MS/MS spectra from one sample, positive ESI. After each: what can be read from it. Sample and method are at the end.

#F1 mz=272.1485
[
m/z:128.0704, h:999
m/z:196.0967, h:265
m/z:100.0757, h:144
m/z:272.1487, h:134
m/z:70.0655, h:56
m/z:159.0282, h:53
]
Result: Tentative composition C13H22NO5+. Confidence 0.63. RT 0.6 min.
Peak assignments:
- m/z 272.1487 precursor
- m/z 196.0967 C10H14NO3+ (C3H8O2 lost)
- m/z 159.0282 C6H7O5+
- m/z 128.0704 C6H10NO2+
- m/z 100.0757 C5H10NO+
- m/z 70.0655 C4H8N+

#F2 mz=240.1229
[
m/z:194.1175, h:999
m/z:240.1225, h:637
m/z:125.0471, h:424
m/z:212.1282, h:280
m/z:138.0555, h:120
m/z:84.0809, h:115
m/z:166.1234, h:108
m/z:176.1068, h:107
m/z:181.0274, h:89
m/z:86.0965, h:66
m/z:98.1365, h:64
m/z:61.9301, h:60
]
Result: C12H18NO4+; most likely C12H17NO4 as [M+H]+. No structure assigned. Likely class: Carboxylic acids and derivatives. Confidence 0.95. RT 2.9 min.
Chance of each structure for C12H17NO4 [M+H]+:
- CC(C)CC(Nc1ccc(O)c(O)c1)C(=O)O (in silico) (0.16)
- none of these (0.84)
Peak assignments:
- m/z 240.1225 precursor
- m/z 212.1282 C11H18NO3+ (CO lost)
- m/z 194.1175 C11H16NO2+ (CH2O2 lost)
- m/z 176.1068 C11H14NO+ (CH2O2 + H2O lost)
- m/z 166.1234 C10H16NO+ (C2H2O3 lost)
- m/z 138.0555 C7H8NO2+
- m/z 125.0471 C6H7NO2+•
- m/z 86.0965 C5H12N+
- m/z 84.0809 C5H10N+

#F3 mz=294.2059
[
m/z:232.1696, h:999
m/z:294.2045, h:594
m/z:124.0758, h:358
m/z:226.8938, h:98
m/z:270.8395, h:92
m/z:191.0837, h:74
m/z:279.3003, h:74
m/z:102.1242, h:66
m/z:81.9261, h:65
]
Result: Composition C17H28NO3+; not identified further. Confidence 0.97. RT 3.1 min.
Peak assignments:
- m/z 294.2045 precursor
- m/z 232.1696 C15H22NO+ (C2H6O2 lost)
- m/z 124.0758 C7H10NO+

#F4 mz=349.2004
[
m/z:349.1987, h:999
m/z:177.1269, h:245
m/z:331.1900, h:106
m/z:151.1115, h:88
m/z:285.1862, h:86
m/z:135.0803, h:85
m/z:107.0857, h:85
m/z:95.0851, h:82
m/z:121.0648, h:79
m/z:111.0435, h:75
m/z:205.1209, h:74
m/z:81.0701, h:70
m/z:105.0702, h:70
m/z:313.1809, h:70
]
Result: Composition C20H29O5+; not identified further. Confidence 0.99. RT 4.4 min.
Peak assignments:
- m/z 349.1987 precursor
- m/z 331.1900 C20H27O4+ (H2O lost)
- m/z 177.1269 C12H17O+
- m/z 151.1115 C10H15O+
- m/z 135.0803 C9H11O+
- m/z 121.0648 C8H9O+
- m/z 111.0435 C6H7O2+
- m/z 107.0857 C8H11+
- m/z 105.0702 C8H9+
- m/z 95.0851 C7H11+
- m/z 81.0701 C6H9+

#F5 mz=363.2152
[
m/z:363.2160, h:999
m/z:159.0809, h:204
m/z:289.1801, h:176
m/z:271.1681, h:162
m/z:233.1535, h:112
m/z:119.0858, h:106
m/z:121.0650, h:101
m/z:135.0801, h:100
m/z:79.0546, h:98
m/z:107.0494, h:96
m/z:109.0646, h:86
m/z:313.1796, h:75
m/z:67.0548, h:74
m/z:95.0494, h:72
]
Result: Tentative composition C21H31O5+. Confidence 0.67. RT 4.5 min.
Peak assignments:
- m/z 363.2160 precursor
- m/z 313.1796 C20H25O3+ (CH6O2 lost)
- m/z 289.1801 C18H25O3+ (C3H6O2 lost)
- m/z 271.1681 C18H23O2+ (C3H8O3 lost)
- m/z 233.1535 C15H21O2+
- m/z 159.0809 C11H11O+
- m/z 135.0801 C9H11O+
- m/z 121.0650 C8H9O+
- m/z 119.0858 C9H11+
- m/z 109.0646 C7H9O+
- m/z 107.0494 C7H7O+
- m/z 95.0494 C6H7O+
- m/z 79.0546 C6H7+
- m/z 67.0548 C5H7+

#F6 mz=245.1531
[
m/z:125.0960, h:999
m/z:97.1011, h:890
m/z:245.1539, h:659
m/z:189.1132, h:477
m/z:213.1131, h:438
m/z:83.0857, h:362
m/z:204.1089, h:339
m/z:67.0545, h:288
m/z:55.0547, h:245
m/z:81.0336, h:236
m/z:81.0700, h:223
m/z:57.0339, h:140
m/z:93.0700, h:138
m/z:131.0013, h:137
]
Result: Composition C16H21O2+; not identified further. Confidence 0.99. RT 5.0 min.
Peak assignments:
- m/z 245.1539 precursor
- m/z 125.0960 C8H13O+
- m/z 97.1011 C7H13+
- m/z 93.0700 C7H9+
- m/z 83.0857 C6H11+
- m/z 81.0700 C6H9+
- m/z 81.0336 C5H5O+
- m/z 67.0545 C5H7+
- m/z 57.0339 C3H5O+
- m/z 55.0547 C4H7+

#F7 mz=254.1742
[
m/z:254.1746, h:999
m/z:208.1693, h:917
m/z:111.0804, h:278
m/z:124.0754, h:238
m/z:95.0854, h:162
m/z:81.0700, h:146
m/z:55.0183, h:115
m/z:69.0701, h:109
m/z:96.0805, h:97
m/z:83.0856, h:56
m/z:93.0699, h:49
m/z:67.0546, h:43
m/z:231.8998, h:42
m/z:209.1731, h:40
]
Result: Composition C14H24NO3+; not identified further. Confidence 0.99. RT 5.1 min.
Peak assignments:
- m/z 254.1746 precursor
- m/z 208.1693 C13H22NO+ (CH2O2 lost)
- m/z 124.0754 C7H10NO+
- m/z 111.0804 C7H11O+
- m/z 96.0805 C6H10N+
- m/z 95.0854 C7H11+
- m/z 93.0699 C7H9+
- m/z 83.0856 C6H11+
- m/z 81.0700 C6H9+
- m/z 69.0701 C5H9+
- m/z 67.0546 C5H7+
- m/z 55.0183 C3H3O+

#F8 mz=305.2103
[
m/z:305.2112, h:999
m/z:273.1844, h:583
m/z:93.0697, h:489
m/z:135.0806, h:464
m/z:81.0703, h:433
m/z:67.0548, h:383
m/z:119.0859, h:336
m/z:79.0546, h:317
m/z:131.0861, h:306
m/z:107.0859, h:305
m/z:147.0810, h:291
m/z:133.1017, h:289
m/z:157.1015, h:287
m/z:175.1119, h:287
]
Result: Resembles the [M+H-H2O]+ spectrum of FA 18:3;O2 (m/z 293.2111); the precursor differs by +C. 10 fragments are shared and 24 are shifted. Ion formula C19H29O3+. The scaffold is a hypothesis. RT 5.8 min.
Peak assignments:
- m/z 305.2112 precursor
- m/z 175.1119 C12H15O+
- m/z 157.1015 C12H13+
- m/z 147.0810 C10H11O+
- m/z 135.0806 C9H11O+
- m/z 133.1017 C10H13+
- m/z 131.0861 C10H11+
- m/z 119.0859 C9H11+
- m/z 107.0859 C8H11+
- m/z 93.0697 C7H9+
- m/z 81.0703 C6H9+
- m/z 79.0546 C6H7+
- m/z 67.0548 C5H7+

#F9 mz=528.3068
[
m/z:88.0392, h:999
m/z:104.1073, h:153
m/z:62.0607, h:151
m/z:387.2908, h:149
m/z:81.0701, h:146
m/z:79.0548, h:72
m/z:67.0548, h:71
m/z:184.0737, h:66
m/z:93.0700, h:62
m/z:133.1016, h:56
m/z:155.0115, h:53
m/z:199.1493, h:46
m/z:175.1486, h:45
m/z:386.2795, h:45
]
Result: Composition C27H47NO7P+; not identified further. Likely class: Glycerophospholipids. Confidence 0.93. RT 6.1 min.
Peak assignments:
- m/z 184.0737 C5H15NO4P+
- m/z 175.1486 C13H19+
- m/z 133.1016 C10H13+
- m/z 104.1073 C5H14NO+
- m/z 93.0700 C7H9+
- m/z 88.0392 C3H6NO2+
- m/z 81.0701 C6H9+
- m/z 79.0548 C6H7+
- m/z 67.0548 C5H7+
- m/z 62.0607 C2H8NO+

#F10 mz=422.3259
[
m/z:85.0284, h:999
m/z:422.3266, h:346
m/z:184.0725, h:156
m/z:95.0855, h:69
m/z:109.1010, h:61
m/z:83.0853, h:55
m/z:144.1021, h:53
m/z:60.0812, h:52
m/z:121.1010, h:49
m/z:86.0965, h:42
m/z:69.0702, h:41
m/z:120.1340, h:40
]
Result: Composition C25H44NO4+; not identified further. Likely class: Fatty Acyls. Confidence 1.00. RT 6.2 min.
Peak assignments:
- m/z 422.3266 precursor
- m/z 184.0725 C9H12O4+•
- m/z 144.1021 C7H14NO2+
- m/z 121.1010 C9H13+
- m/z 109.1010 C8H13+
- m/z 95.0855 C7H11+
- m/z 86.0965 C5H12N+
- m/z 85.0284 C4H5O2+
- m/z 83.0853 C6H11+
- m/z 69.0702 C5H9+
- m/z 60.0812 C3H10N+

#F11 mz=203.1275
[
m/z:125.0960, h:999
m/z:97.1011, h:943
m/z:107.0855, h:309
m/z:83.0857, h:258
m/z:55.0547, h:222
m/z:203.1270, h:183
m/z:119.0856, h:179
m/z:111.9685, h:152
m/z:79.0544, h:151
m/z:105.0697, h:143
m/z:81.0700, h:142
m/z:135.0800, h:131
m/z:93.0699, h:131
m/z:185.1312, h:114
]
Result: Composition C10H19O4+; not identified further. Possibly formed in the source. Confidence 1.00. RT 6.3 min.
Peak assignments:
- m/z 203.1270 precursor
- m/z 135.0800 C9H11O+ (CH8O3 lost)
- m/z 125.0960 C8H13O+ (C2H6O3 lost)
- m/z 119.0856 C9H11+ (CH8O4 lost)
- m/z 107.0855 C8H11+ (C2H8O4 lost)
- m/z 105.0697 C8H9+ (C2H10O4 lost)
- m/z 97.1011 C7H13+
- m/z 93.0699 C7H9+
- m/z 83.0857 C6H11+
- m/z 81.0700 C6H9+
- m/z 79.0544 C6H7+
- m/z 55.0547 C4H7+

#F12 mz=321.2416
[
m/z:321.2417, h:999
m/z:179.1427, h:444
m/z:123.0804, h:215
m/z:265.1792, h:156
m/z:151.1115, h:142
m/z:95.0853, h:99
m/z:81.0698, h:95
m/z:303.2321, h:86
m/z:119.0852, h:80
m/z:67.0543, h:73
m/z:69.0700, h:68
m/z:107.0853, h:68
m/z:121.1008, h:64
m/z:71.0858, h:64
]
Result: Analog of FA 18:3;O; mass difference +26.0157, +C2H2. 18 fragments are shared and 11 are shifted. Ion C20H33O3+, neutral C20H32O3. The formula is firmer than the structure. RT 6.4 min.
Peak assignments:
- m/z 321.2417 precursor
- m/z 303.2321 C20H31O2+ (H2O lost)
- m/z 179.1427 C12H19O+
- m/z 151.1115 C10H15O+
- m/z 123.0804 C8H11O+
- m/z 121.1008 C9H13+
- m/z 119.0852 C9H11+
- m/z 107.0853 C8H11+
- m/z 95.0853 C7H11+
- m/z 81.0698 C6H9+
- m/z 71.0858 C5H11+
- m/z 69.0700 C5H9+
- m/z 67.0543 C5H7+

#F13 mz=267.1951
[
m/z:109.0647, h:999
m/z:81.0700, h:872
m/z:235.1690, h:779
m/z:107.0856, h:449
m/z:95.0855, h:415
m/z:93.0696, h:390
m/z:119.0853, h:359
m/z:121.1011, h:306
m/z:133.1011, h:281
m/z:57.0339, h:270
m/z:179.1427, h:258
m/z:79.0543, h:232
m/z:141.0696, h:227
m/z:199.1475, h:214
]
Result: Composition C16H27O3+; not identified further. Confidence 0.99. RT 6.4 min.
Peak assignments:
- m/z 235.1690 C15H23O2+ (CH4O lost)
- m/z 199.1475 C15H19+ (CH8O3 lost)
- m/z 179.1427 C12H19O+ (C4H8O2 lost)
- m/z 141.0696 C11H9+
- m/z 133.1011 C10H13+
- m/z 121.1011 C9H13+
- m/z 119.0853 C9H11+
- m/z 109.0647 C7H9O+
- m/z 107.0856 C8H11+
- m/z 95.0855 C7H11+
- m/z 93.0696 C7H9+
- m/z 81.0700 C6H9+
- m/z 79.0543 C6H7+
- m/z 57.0339 C3H5O+

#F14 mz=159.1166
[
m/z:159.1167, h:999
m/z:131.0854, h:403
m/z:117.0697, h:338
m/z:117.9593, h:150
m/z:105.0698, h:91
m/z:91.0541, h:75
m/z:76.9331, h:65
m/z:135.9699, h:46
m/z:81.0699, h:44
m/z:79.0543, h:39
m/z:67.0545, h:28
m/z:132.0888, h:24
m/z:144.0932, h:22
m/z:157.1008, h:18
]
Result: Composition C12H15+; not identified further. Confidence 0.96. RT 6.6 min.
Peak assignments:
- m/z 159.1167 precursor
- m/z 131.0854 C10H11+ (C2H4 lost)
- m/z 117.0697 C9H9+ (C3H6 lost)
- m/z 105.0698 C8H9+ (C4H6 lost)
- m/z 91.0541 C7H7+ (C5H8 lost)
- m/z 81.0699 C6H9+ (C6H6 lost)
- m/z 79.0543 C6H7+ (C6H8 lost)
- m/z 67.0545 C5H7+ (C7H8 lost)

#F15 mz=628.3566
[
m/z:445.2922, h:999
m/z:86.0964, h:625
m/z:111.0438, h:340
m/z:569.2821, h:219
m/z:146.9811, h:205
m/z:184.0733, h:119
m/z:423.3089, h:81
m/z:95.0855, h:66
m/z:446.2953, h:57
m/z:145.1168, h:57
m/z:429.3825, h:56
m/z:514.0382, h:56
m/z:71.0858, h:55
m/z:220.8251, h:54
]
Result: [M+Na]+ of PC 22:2;O, C30H56NO9P. Confidence 0.91. RT 6.8 min.
Peak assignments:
- m/z 146.9811 C2H5NaO4P+
- m/z 111.0438 C6H7O2+
- m/z 95.0855 C7H11+
- m/z 86.0964 C5H12N+
- m/z 71.0858 C5H11+

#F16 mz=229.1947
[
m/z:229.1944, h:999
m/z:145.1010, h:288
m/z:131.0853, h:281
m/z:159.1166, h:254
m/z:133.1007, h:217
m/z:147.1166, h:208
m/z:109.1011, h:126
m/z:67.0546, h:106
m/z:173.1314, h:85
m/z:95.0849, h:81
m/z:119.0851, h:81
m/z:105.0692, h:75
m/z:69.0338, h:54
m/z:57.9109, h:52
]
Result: Composition C17H25+; not identified further. Confidence 1.00. RT 6.9 min.
Peak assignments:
- m/z 229.1944 precursor
- m/z 173.1314 C13H17+ (C4H8 lost)
- m/z 159.1166 C12H15+ (C5H10 lost)
- m/z 147.1166 C11H15+ (C6H10 lost)
- m/z 145.1010 C11H13+ (C6H12 lost)
- m/z 133.1007 C10H13+ (C7H12 lost)
- m/z 131.0853 C10H11+ (C7H14 lost)
- m/z 119.0851 C9H11+
- m/z 109.1011 C8H13+
- m/z 105.0692 C8H9+
- m/z 95.0849 C7H11+
- m/z 67.0546 C5H7+

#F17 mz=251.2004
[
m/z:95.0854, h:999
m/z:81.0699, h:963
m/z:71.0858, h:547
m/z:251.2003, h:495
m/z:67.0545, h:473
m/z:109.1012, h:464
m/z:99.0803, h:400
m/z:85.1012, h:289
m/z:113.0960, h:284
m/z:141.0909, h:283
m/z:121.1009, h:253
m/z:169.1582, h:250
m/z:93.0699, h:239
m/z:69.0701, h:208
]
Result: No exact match. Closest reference: FA 20:2;O ([M+H-H2O]+ 307.2632), shifted by -56.0626 (-C4H8). 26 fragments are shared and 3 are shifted. That gives C16H27O2+. Treat the relationship as a lead only. RT 7.1 min.
Peak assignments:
- m/z 251.2003 precursor
- m/z 121.1009 C9H13+
- m/z 113.0960 C7H13O+
- m/z 109.1012 C8H13+
- m/z 99.0803 C6H11O+
- m/z 95.0854 C7H11+
- m/z 93.0699 C7H9+
- m/z 85.1012 C6H13+
- m/z 81.0699 C6H9+
- m/z 71.0858 C5H11+
- m/z 69.0701 C5H9+
- m/z 67.0545 C5H7+

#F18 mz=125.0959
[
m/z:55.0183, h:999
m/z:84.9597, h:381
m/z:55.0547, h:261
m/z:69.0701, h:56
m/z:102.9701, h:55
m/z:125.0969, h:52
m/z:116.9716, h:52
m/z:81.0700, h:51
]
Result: Composition C8H13O+; not identified further. Confidence 0.99. RT 7.1 min.
Peak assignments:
- m/z 125.0969 precursor
- m/z 81.0700 C6H9+ (C2H4O lost)
- m/z 69.0701 C5H9+ (C3H4O lost)
- m/z 55.0547 C4H7+ (C4H6O lost)
- m/z 55.0183 C3H3O+ (C5H10 lost)

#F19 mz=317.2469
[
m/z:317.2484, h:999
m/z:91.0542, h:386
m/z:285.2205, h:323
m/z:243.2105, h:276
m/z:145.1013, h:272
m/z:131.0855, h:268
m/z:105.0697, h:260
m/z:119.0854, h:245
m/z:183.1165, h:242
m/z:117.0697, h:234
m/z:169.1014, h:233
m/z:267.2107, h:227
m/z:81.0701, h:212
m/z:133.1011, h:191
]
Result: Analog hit: FA 20:4;O | [M+H-H2O]+ | delta +14.0157 | +CH2. 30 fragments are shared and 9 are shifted. That gives C21H33O2+. Likely change: one more CH2 (methylated form or homolog). Treat the relationship as a lead only. RT 7.2 min.
Peak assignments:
- m/z 317.2484 precursor
- m/z 285.2205 C20H29O+ (CH4O lost)
- m/z 267.2107 C20H27+ (CH6O2 lost)
- m/z 243.2105 C18H27+ (C3H6O2 lost)
- m/z 169.1014 C13H13+
- m/z 145.1013 C11H13+
- m/z 133.1011 C10H13+
- m/z 131.0855 C10H11+
- m/z 119.0854 C9H11+
- m/z 117.0697 C9H9+
- m/z 105.0697 C8H9+
- m/z 91.0542 C7H7+
- m/z 81.0701 C6H9+

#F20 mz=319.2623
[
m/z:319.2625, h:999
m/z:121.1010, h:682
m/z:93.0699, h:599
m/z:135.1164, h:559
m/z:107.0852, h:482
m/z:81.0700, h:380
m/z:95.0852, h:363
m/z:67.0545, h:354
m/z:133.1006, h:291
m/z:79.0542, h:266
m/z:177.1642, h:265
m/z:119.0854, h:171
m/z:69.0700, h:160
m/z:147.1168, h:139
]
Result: Composition C21H35O2+; not identified further. Confidence 1.00. RT 7.5 min.
Peak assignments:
- m/z 319.2625 precursor
- m/z 177.1642 C13H21+
- m/z 147.1168 C11H15+
- m/z 135.1164 C10H15+
- m/z 133.1006 C10H13+
- m/z 121.1010 C9H13+
- m/z 119.0854 C9H11+
- m/z 107.0852 C8H11+
- m/z 95.0852 C7H11+
- m/z 93.0699 C7H9+
- m/z 81.0700 C6H9+
- m/z 79.0542 C6H7+
- m/z 69.0700 C5H9+
- m/z 67.0545 C5H7+

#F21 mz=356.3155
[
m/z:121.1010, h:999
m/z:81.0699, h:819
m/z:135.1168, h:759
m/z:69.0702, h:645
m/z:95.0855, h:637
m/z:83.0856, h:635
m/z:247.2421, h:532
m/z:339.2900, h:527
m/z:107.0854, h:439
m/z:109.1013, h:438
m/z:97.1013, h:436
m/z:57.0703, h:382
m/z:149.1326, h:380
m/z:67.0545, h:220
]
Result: C21H42NO3+; most likely C21H38O3 as [M+NH4]+. No structure assigned. Confidence 0.78. RT 7.8 min.
Peak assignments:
- m/z 339.2900 C21H39O3+ (NH3 lost)
- m/z 247.2421 C18H31+
- m/z 149.1326 C11H17+
- m/z 135.1168 C10H15+
- m/z 121.1010 C9H13+
- m/z 109.1013 C8H13+
- m/z 107.0854 C8H11+
- m/z 97.1013 C7H13+
- m/z 95.0855 C7H11+
- m/z 83.0856 C6H11+
- m/z 81.0699 C6H9+
- m/z 69.0702 C5H9+
- m/z 67.0545 C5H7+
- m/z 57.0703 C4H9+

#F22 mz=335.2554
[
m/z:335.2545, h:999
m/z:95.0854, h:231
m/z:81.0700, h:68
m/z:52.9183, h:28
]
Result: Composition C19H36NaO3+; not identified further. This ion alone may not settle the call. Confidence 0.96. RT 8.3 min.
Peak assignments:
- m/z 335.2545 precursor
- m/z 95.0854 C7H11+
- m/z 81.0700 C6H9+

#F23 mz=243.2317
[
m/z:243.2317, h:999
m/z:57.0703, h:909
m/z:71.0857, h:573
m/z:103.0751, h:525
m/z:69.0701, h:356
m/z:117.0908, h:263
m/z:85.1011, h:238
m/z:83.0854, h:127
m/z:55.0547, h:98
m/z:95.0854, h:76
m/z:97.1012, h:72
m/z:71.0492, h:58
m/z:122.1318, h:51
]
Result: C15H31O2+; most likely C15H30O2 as [M+H]+. No structure assigned. Likely class: Fatty Acyls. Confidence 0.99. RT 8.6 min.
Chance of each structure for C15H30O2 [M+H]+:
- Methyl tetradecanoate, CCCCCCCCCCCCCC(=O)OC (0.10)
- none of these (0.90)
Peak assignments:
- m/z 243.2317 precursor
- m/z 117.0908 C6H13O2+
- m/z 103.0751 C5H11O2+
- m/z 97.1012 C7H13+
- m/z 95.0854 C7H11+
- m/z 85.1011 C6H13+
- m/z 83.0854 C6H11+
- m/z 71.0857 C5H11+
- m/z 71.0492 C4H7O+
- m/z 69.0701 C5H9+
- m/z 57.0703 C4H9+
- m/z 55.0547 C4H7+

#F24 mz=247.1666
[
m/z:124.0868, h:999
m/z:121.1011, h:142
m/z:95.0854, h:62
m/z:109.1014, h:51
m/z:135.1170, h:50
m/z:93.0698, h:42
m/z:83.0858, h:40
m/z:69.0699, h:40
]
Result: Composition C12H19N6+; not identified further. Confidence 0.98. RT 8.7 min.
Peak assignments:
- m/z 124.0868 C6H10N3+
- m/z 109.1014 C8H13+
- m/z 95.0854 C7H11+
- m/z 93.0698 C7H9+
- m/z 83.0858 C6H11+
- m/z 69.0699 C5H9+

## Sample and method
Organism: Mus musculus
MS platform: Q Exactive
Sex: female
Method: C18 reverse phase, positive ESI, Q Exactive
Material: kidney
Extract: methanol-water (1:1)
Title: ABX 3D Mouse Plates 17-21
Keywords: Antibiotics, mouse models
